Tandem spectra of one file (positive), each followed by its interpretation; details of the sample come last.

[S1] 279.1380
- HIGH (>40%): 279.1383 [C19H19O2+ (precursor)] / 211.0752 [C14H11O2+ loss of C5H8] / 237.0907 [C16H13O2+ loss of C3H6] / 225.0908 [C15H13O2+ loss of C4H6]
- MID (10-40%): 238.0946 / 212.0786
- LOW (<10%): 226.0942 / 199.0753 [C13H11O2+ loss of C6H8] / 107.0494 [C7H7O+] / 117.0702 [C9H9+] / 135.0804 [C9H11O+] / 131.0492 [C9H7O+] / 223.0753 [C15H11O2+ loss of C4H8] / 116.0623 / 261.1273 [C19H17O+ loss of H2O] / 251.1063 [C17H15O2+ loss of C2H4] / 145.0649 [C10H9O+] / 123.0442 [C7H7O2+] / 86.0970 / 129.0699 [C10H9+] / 109.0287 [C6H5O2+] / 132.0559 / 133.0650 [C9H9O+] / 79.0548 [C6H7+] / 81.0704 [C6H9+] / 115.0542 [C9H7+] / 170.1091 / 91.0546 / 219.0810 / 239.0906 / 143.0856 / 233.0959 / 159.0801 / 157.1013
Best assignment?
The ion is C19H19O2+. (p = 0.99). tR 142 s.

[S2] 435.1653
- HIGH (>40%): 167.0702 [C9H11O3+] / 181.0495 [C9H9O4+] / 233.0806 [C13H13O4+]
- MID (10-40%): 417.1540 [C22H25O8+ loss of H2O] / 107.0494 [C7H7O+] / 263.0915 [C14H15O5+] / 418.1566 / 221.0805 [C12H13O4+] / 168.0735
- LOW (<10%): 182.0529 / 234.0838 / 205.0857 [C12H13O3+] / 201.0546 [C12H9O3+] / 187.0752 [C12H11O2+] / 387.1435 [C21H23O7+ loss of CH4O2] / 235.0963 [C13H15O4+] / 251.0910 [C13H15O5+] / 399.1437 [C22H23O7+ loss of 2 H2O] / 219.1010 [C13H15O3+] / 218.0570 / 355.1165 [C20H19O6+ loss of C2H8O3] / 189.0545 / 173.0596 / 195.0648 / 367.1167 / 145.0650 / 161.0599 / 304.1765 / 139.0393 / 157.0647 / 245.0803 / 217.0870 / 219.0642
What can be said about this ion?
Likely formula C22H26O9 ([M+H]+, ion C22H27O9+). Likely class: Furanoid lignans. (p = 0.99). tR 149 s.
Candidates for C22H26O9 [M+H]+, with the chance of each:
Ciwujiatone, COc1cc(C(=O)C2COC(c3cc(OC)c(O)c(OC)c3)C2CO)cc(OC)c1O 0.45
COc1cc(C2OCC3C2COC3(O)c2cc(OC)c(O)c(OC)c2)cc(OC)c1O (in silico) 0.03
other 0.52

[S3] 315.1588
- HIGH (>40%): 279.1375 [C19H19O2+ loss of 2 H2O] / 211.0753 [C14H11O2+]
- MID (10-40%): 102.0917 / 225.0946 / 280.1460 [C19H20O2+•] / 188.0706 / 237.0907 [C16H13O2+ loss of C3H10O2] / 123.1170 [C9H15+] / 99.0444 [C5H7O2+] / 153.0181 [C7H5O4+] / 130.0652 / 149.0597 [C9H9O2+] / 137.0596 [C8H9O2+] / 212.0787 / 81.0704 [C6H9+] / 107.0495 [C7H7O+] / 281.1395 / 270.1235 / 199.0784 / 131.0492 [C9H7O+]
- LOW (<10%): 151.0391 [C8H7O3+] / 241.0856 [C15H13O3+ loss of C4H10O] / 151.0754 [C9H11O2+] / 238.0949 / 198.0762 / 161.0963 [C11H13O+] / 226.0977 / 95.0506 / 95.0859 [C7H11+] / 205.0980 / 123.0444 [C7H7O2+] / 181.0859 [C10H13O3+] / 297.1532 / 109.0652 [C7H9O+] / 175.0780 / 132.0807
Annotation?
Likely formula C19H22O4 ([M+H]+, ion C19H23O4+). (p = 0.94). tR 144 s.

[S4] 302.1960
- HIGH (>40%): 188.0916 [C8H14NO4+] / 142.0862 [C7H12NO2+]
- MID (10-40%): 127.0754 [C7H11O2+] / 256.1904 [C14H26NO3+ loss of CH2O2] / 181.0495 / 132.0292 [C4H6NO4+] / 160.0967 [C7H14NO3+] / 151.0389 [C8H7O3+] / 137.0596 [C8H9O2+] / 189.0951 / 302.1961 [C15H28NO5+ (precursor)] / 99.0444 [C5H7O2+]
- LOW (<10%): 96.0812 [C6H10N+] / 112.1124 [C7H14N+] / 267.1595 [C15H23O4+ loss of H2O + NH3] / 143.0899 / 158.1175 [C8H16NO2+] / 83.0497 [C5H7O+] / 249.1481 [C15H21O3+ loss of 2 H2O + NH3] / 99.0808 [C6H11O+] / 267.1953 / 257.1939 / 86.0969 [C5H12N+] / 237.0282 / 249.1846 / 181.1223 / 231.1375 / 123.0442 / 97.0652 / 109.0651 / 182.0535 / 144.1020 / 163.1114
Which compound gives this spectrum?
Likely formula C15H27NO5 ([M+H]+, ion C15H28NO5+). Likely class: Carboxylic acids and derivatives. (p = 0.95). tR 153 s.

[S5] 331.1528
- HIGH (>40%): 151.0753 [C9H11O2+] / 137.0597 [C8H9O2+] / 287.1275 [C17H19O4+ loss of C2H4O]
- MID (10-40%): 189.0909 [C12H13O2+] / 227.1064 [C15H15O2+] / 255.1013 [C16H15O3+ loss of C3H8O2] / 163.0753 [C10H11O2+] / 285.1117 [C17H17O4+ loss of C2H6O] / 253.1261 / 195.0805 [C14H11O+] / 149.0597 [C9H9O2+] / 253.0896 / 167.0725 / 152.0787 / 157.0648 [C11H9O+]
- LOW (<10%): 313.1430 [C19H21O4+ loss of H2O] / 119.0493 [C8H7O+] / 223.0752 / 161.0596 [C10H9O2+] / 288.1303 / 209.1202 / 221.0957 [C16H13O+] / 221.0602 / 256.1048 / 91.0546 [C7H7+] / 165.0912 [C10H13O2+] / 225.0906 [C15H13O2+] / 111.0807 [C7H11O+] / 129.0700 [C10H9+] / 249.0906 [C17H13O2+ loss of C2H10O3] / 267.1011 [C17H15O3+ loss of C2H8O2] / 109.0652 [C7H9O+] / 95.0496 [C6H7O+] / 151.0398 [C8H7O3+] / 228.1135 / 95.0859 [C7H11+]
Which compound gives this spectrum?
Likely formula C19H22O5 ([M+H]+, ion C19H23O5+). (p = 0.97). tR 149 s.

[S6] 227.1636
- HIGH (>40%): 209.1534 [C13H21O2+ loss of H2O] / 151.1116 [C10H15O+ loss of C3H8O2] / 123.0805 [C8H11O+] / 99.0444 [C5H7O2+] / 109.1014 [C8H13+] / 191.1428 [C13H19O+ loss of 2 H2O]
- MID (10-40%): 133.1011 [C10H13+ loss of C3H10O3] / 121.1013 [C9H13+] / 99.0808 / 173.1324 [C13H17+ loss of 3 H2O] / 93.0703 [C7H9+] / 127.0769 / 149.1324 [C11H17+ loss of C2H6O3] / 127.1118 [C8H15O+] / 107.0858 [C8H11+] / 95.0860 [C7H11+] / 153.0909 [C9H13O2+ loss of C4H10O] / 81.0704 [C6H9+] / 85.0653 [C5H9O+] / 97.0652 [C6H9O+] / 119.0857 [C9H11+] / 135.0803 / 95.0496 [C6H7O+] / 210.1569 / 167.0700 / 125.0962 / 109.0650 [C7H9O+] / 152.1151 / 169.1245 / 111.0807 [C7H11O+] / 105.0702 [C8H9+] / 131.0856 [C10H11+ loss of C3H12O3] / 167.1429 [C11H19O+ loss of C2H4O2] / 123.1184 / 137.0960 [C9H13O+ loss of C4H10O2] / 149.0962 [C10H13O+ loss of C3H10O2]
Annotation?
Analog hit: 7-methylidene-10-oxo-4-propan-2-ylundec-5-enoic acid | C=C(C=CC(CCC(=O)O)C(C)C)CCC(C)=O | [M+H]+ | delta -26.0157 | -C2H2. So [M+H]+ of C13H22O3. The scaffold is a hypothesis. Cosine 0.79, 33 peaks. tR 148 s.

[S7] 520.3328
- HIGH (>40%): 89.0602 [C4H9O2+ (piece *CCOCCO)] / 133.0860 [C6H13O3+ (piece *CCOCCOCCO)]
- MID (10-40%): 177.1120 [C8H17O4+ (piece *CCOCCOCCOCCO)] / 503.3057 [C22H47O12+ loss of NH3] / 325.1431
- LOW (<10%): 87.0446 [C4H7O2+] / 134.0892 / 90.0634 / 504.3089 / 307.1322 / 221.1381 [C10H21O5+ (piece *CCOCCOCCOCCOCCO)] / 131.0703 [C6H11O3+]
Identity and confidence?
undecaethylene glycol, C22H46O12, [M+NH4]+, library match (level 2). SMILES OCCOCCOCCOCCOCCOCCOCCOCCOCCOCCOCCO. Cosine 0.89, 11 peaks. tR 141 s.

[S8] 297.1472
- HIGH (>40%): 279.1375 [C19H19O2+ loss of H2O] / 237.0908 [C16H13O2+ loss of C3H8O] / 133.0649 [C9H9O+]
- MID (10-40%): 261.1271 [C19H17O+ loss of 2 H2O] / 211.0753 [C14H11O2+ loss of C5H10O] / 223.0755 [C15H11O2+ loss of C4H10O] / 280.1408 / 107.0495 [C7H7O+] / 131.0492 [C9H7O+] / 238.0949 / 181.0497 / 199.0754 [C13H11O2+ loss of C6H10O] / 223.1151 / 251.1102 / 225.0912 [C15H13O2+ loss of C4H8O] / 262.1305 / 251.1468 / 219.0806 [C16H11O+ loss of C3H10O2]
- LOW (<10%): 132.0577 / 99.0808 [C6H11O+] / 233.0961 [C17H13O+ loss of C2H8O2] / 81.0704 [C6H9+] / 177.0908 [C11H13O2+] / 212.0786 / 221.0989 / 95.0496 [C6H7O+] / 105.0702 [C8H9+] / 99.0444 [C5H7O2+] / 250.0981 / 109.0652 [C7H9O+] / 224.0793 / 89.0602 / 111.0808 [C7H11O+] / 137.0598 [C8H9O2+] / 139.0501 / 134.0699
Identity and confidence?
The ion is C19H21O3+. (p = 0.98). tR 151 s.

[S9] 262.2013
- HIGH (>40%): 227.1639 [C13H23O3+ loss of H2O + NH3] / 127.1119 [C8H15O+] / 209.1535 [C13H21O2+ loss of 2 H2O + NH3] / 109.1015 [C8H13+]
- MID (10-40%): 218.1652 / 151.1117 [C10H15O+] / 191.1458 / 123.0806 [C8H11O+] / 228.1675 / 125.0978 / 210.1569 / 95.0618 / 227.1312 / 99.0445 [C5H7O2+] / 169.1247
- LOW (<10%): 127.0756 [C7H11O2+] / 149.1324 [C11H17+] / 133.1030 / 99.0808 [C6H11O+] / 173.1326 [C13H17+ loss of H11NO4] / 97.1017 [C7H13+] / 189.1121 [C9H17O4+ loss of C4H11N] / 135.0805 [C9H11O+] / 128.1168 / 107.0858 [C8H11+] / 85.0654 [C5H9O+] / 121.1014 [C9H13+] / 95.0860 [C7H11+] / 93.0704 [C7H9+] / 227.1431 / 167.1453 / 110.1049 / 219.1718 / 245.1418 / 123.1172 [C9H15+] / 81.0705 [C6H9+]
What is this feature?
Likely formula C13H24O4 ([M+NH4]+, ion C13H28NO4+). (p = 0.97). tR 152 s.
Candidates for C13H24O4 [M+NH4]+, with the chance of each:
CC(=O)CCC(O)C1(C)CCC(C(C)(C)O)O1 0.11
other 0.89

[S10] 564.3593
- HIGH (>40%): 89.0602 [C4H9O2+ (piece *CCOCCO)] / 133.0860 [C6H13O3+ (piece *CCOCCOCCO)]
- MID (10-40%): 177.1120 [C8H17O4+ (piece *CCOCCOCCOCCO)] / 87.0446 [C4H7O2+]
- LOW (<10%): 547.3321 [C24H51O13+ loss of NH3] / 134.0892 / 90.0635 / 221.1382 [C10H21O5+ (piece *CCOCCOCCOCCOCCO)] / 548.3360 / 131.0703 [C6H11O3+]
Identity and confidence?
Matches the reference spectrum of dodecaethylene glycol. Formula C24H50O13, ion [M+NH4]+, structure OCCOCCOCCOCCOCCOCCOCCOCCOCCOCCOCCOCCO. Compound class: Organic oxygen compounds / Organooxygen compounds. tR 146 s.

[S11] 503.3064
- HIGH (>40%): 89.0602 [C4H9O2+ (piece *CCOCCO)] / 133.0860 [C6H13O3+ (piece *CCOCCOCCO)]
- MID (10-40%): 181.0495 / 177.1119 [C8H17O4+ (piece *CCOCCOCCOCCO)] / 131.0492
- LOW (<10%): 87.0446 [C4H7O2+] / 90.0636 / 134.0913 / 163.0776
Best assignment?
[M+H]+, C22H46O12, OCCOCCOCCOCCOCCOCCOCCOCCOCCOCCOCCO, undecaethylene glycol [level 2]. Belongs to Organooxygen compounds. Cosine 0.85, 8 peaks. tR 142 s.

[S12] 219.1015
- HIGH (>40%): 219.1014 [C13H15O3+ (precursor)] / 189.0909 [C12H13O2+ loss of CH2O]
- MID (10-40%): 201.0909 [C13H13O2+ loss of H2O] / 174.0675 [C11H10O2+•] / 159.0804 [C11H11O+ loss of C2H4O2] / 131.0856 [C10H11+ loss of C3H4O3] / 190.0942 / 157.0647 [C11H9O+ loss of C2H6O2] / 141.0697 [C11H9+ loss of C2H6O3] / 175.0746 [C11H11O2+ loss of C2H4O] / 129.0700 [C10H9+ loss of C3H6O3]
- LOW (<10%): 169.0645 [C12H9O+ loss of CH6O2] / 186.0675 / 191.1068 [C12H15O2+ loss of CO] / 202.0943 / 158.0726 / 170.0718 / 160.0837 / 187.0746 [C12H11O2+ loss of CH4O] / 161.0960
Which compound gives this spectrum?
The ion is C13H15O3+. (p = 1.00). tR 139 s.

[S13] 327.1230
- HIGH (>40%): 211.0753 [C14H11O2+] / 225.0909 [C15H13O2+]
- MID (10-40%): 175.0389 [C10H7O3+] / 309.1111 [C19H17O4+ loss of H2O] / 212.0786 / 263.1064 [C18H15O2+ loss of CH2O2 + H2O] / 291.1010 [C19H15O3+ loss of 2 H2O] / 226.0943 / 223.0753 [C15H11O2+] / 253.0857 [C16H13O3+ loss of C3H6O2]
- LOW (<10%): 249.0906 [C17H13O2+ loss of C2H6O3] / 267.1010 [C17H15O3+ loss of C2H4O2] / 273.0907 [C19H13O2+ loss of 3 H2O] / 147.0439 [C9H7O2+] / 163.0388 [C9H7O3+] / 245.0959 [C18H13O+ loss of CH6O4] / 123.0443 [C7H7O2+] / 109.0651 [C7H9O+] / 296.1852 / 310.1143 / 176.0424 / 205.0493 [C11H9O4+] / 177.0550 [C10H9O3+] / 99.0444 [C5H7O2+] / 125.0962 / 183.0801 / 207.0804 / 137.0598 / 292.1047 / 264.1095
Identity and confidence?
The ion is C19H19O5+. (p = 0.99). tR 144 s.

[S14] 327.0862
- HIGH (>40%): 175.0389 [C10H7O3+] / 327.0860 [C18H15O6+ (precursor)]
- MID (10-40%): 147.0439 [C9H7O2+] / 205.0494 [C11H9O4+] / 163.0388 [C9H7O3+] / 176.0423 / 123.0442 [C7H7O2+]
- LOW (<10%): 177.0549 [C10H9O3+] / 189.0545 [C11H9O3+] / 102.0917 / 211.0750 [C14H11O2+] / 217.0492 [C12H9O4+] / 309.0762 [C18H13O5+ loss of H2O] / 165.0548 / 225.0910
Which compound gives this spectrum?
The ion is C18H15O6+. Likely class: Flavonoids. (p = 1.00). tR 141 s.

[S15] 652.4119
- HIGH (>40%): 89.0602 [C4H9O2+] / 133.0860 [C6H13O3+]
- MID (10-40%): 177.1120 [C8H17O4+] / 87.0446 [C4H7O2+]
- LOW (<10%): 635.3845 / 131.0704 [C6H11O3+] / 134.0892 / 90.0634 / 221.1381 [C10H21O5+]
What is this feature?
[M+NH4]+ of C28H58O15. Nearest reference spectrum HO-PEG14-OH, OCCOCCOCCOCCOCCOCCOCCOCCOCCOCCOCCOCCOCCOCCO; the fit is partial, so an isomer is as likely. tR 154 s.

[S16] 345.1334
- HIGH (>40%): 211.0751 [C14H11O2+]
- MID (10-40%): 225.0907 [C15H13O2+] / 212.0784 / 263.1062 [C18H15O2+ loss of CH6O4] / 309.1115 [C19H17O4+ loss of 2 H2O] / 291.1011 [C19H15O3+ loss of 3 H2O]
- LOW (<10%): 273.0907 [C19H13O2+ loss of H8O4] / 249.0911 [C17H13O2+ loss of C2H8O4] / 245.0958 [C18H13O+] / 226.0941 / 151.0389 [C8H7O3+] / 253.0856 [C16H13O3+ loss of C3H8O3] / 264.1095 / 223.0753 [C15H11O2+] / 123.0441 [C7H7O2+] / 86.0969 / 310.1149 / 292.1046 / 267.1017
Annotation?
Likely formula C19H20O6 ([M+H]+, ion C19H21O6+). (p = 0.98). tR 144 s.
Candidates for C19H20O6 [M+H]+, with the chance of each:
carpinontriol B, O=C1CCc2ccc(O)c(c2)-c2cc(ccc2O)CC(O)C(O)C1O 0.13
Carpinontriol A, O=C1CC(O)C(O)Cc2ccc(O)c(c2)-c2cc(ccc2O)CC1O 0.11
O=C1CC(O)Cc2ccc(O)c(c2)-c2cc(ccc2O)CC(O)C1O 0.04
other 0.72

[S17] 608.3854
- HIGH (>40%): 89.0602 [C4H9O2+] / 133.0860 [C6H13O3+]
- MID (10-40%): 177.1120 [C8H17O4+] / 87.0446 [C4H7O2+]
- LOW (<10%): 591.3583 / 181.0495 / 134.0893 / 131.0704 / 90.0635 / 221.1381 [C10H21O5+]
Which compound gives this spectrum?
Level 3: C26H54O14 | [M+NH4]+ | HO-PEG13-OH or isomer | OCCOCCOCCOCCOCCOCCOCCOCCOCCOCCOCCOCCOCCO. tR 150 s.

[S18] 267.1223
- HIGH (>40%): 249.1119 [C14H17O4+ loss of H2O]
- MID (10-40%): 250.1151 / 187.0752 [C12H11O2+ loss of C2H8O3] / 159.0803 [C11H11O+]
- LOW (<10%): 189.0910 [C12H13O2+ loss of C2H6O3] / 131.0856 [C10H11+] / 204.0780 / 231.1014 [C14H15O3+ loss of 2 H2O] / 219.1014 [C13H15O3+ loss of CH4O2] / 161.0960 [C11H13O+] / 129.0700 / 171.0803 / 221.1171 / 157.0647
Annotation?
Likely formula C14H18O5 ([M+H]+, ion C14H19O5+). (p = 0.95). tR 140 s.

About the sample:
Listed for the study as a whole: Homo sapiens, environmental samples
Acquired on: Orbitrap (Q-Exactive)
Study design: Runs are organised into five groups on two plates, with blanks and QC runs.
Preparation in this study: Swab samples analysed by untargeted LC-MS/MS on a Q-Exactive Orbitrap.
Material: swab
Repository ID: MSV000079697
